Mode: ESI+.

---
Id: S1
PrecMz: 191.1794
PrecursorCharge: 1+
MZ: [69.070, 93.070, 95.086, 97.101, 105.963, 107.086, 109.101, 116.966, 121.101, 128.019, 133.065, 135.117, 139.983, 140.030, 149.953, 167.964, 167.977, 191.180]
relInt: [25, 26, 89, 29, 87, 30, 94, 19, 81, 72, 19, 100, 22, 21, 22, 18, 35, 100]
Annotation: The ion is C14H23+. tR 365 s.
Annotated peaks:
  191.180 = C14H23+ precursor
  135.117 = C10H15+
  121.101 = C9H13+
  109.101 = C8H13+
  107.086 = C8H11+
  97.101 = C7H13+
  95.086 = C7H11+
  93.070 = C7H9+
  69.070 = C5H9+

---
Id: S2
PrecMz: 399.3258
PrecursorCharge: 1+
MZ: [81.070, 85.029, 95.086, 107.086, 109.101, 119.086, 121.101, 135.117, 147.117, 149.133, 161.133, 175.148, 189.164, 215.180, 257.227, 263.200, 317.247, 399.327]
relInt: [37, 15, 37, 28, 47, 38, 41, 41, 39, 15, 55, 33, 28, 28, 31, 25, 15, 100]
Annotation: Likely formula C27H46O4 ([M+H-2H2O]+, ion C27H43O2+). tR 364 s.
Annotated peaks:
  399.327 = C27H43O2+ precursor
  317.247 = C21H33O2+
  263.200 = C17H27O2+
  257.227 = C19H29+
  189.164 = C14H21+
  175.148 = C13H19+
  161.133 = C12H17+
  149.133 = C11H17+
  147.117 = C11H15+
  135.117 = C10H15+
  121.101 = C9H13+
  119.086 = C9H11+
  109.101 = C8H13+
  107.086 = C8H11+
  95.086 = C7H11+
  85.029 = C4H5O2+
  81.070 = C6H9+
Candidates, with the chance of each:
  3beta,7beta-Dihydroxy-5beta-cholestan-26-oic acid, CC(CCCC(C)C1CCC2C3C(O)CC4CC(O)CCC4(C)C3CCC12C)C(=O)O as [M+H-2H2O]+ 0.21
  3-hydroxy-5-cholestenoic acid, CC(CCCC(C)C1CCC2C3CC=C4CC(O)CCC4(C)C3CCC12C)C(=O)O as [M+H-H2O]+ 0.20
  none of these 0.59

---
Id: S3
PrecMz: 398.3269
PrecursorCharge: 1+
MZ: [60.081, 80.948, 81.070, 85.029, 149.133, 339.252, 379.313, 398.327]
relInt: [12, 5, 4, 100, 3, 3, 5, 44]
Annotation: Lipid: CAR 16:1 (C23H43NO4, [M+H]+). tR 367 s.
Annotated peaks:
  398.327 = C23H44NO4+ precursor
  85.029 = C4H5O2+
  81.070 = C6H9+
  60.081 = C3H10N+

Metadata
Sample origin: Mus musculus
Acquired on: Q Exactive
Preparation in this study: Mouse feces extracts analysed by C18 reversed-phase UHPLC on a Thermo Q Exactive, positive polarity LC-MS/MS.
Sample metadata: genotype: Fpr1 knockout; medium: high-fat diet; material: feces
Dataset: SEED - Fpr1
Keywords: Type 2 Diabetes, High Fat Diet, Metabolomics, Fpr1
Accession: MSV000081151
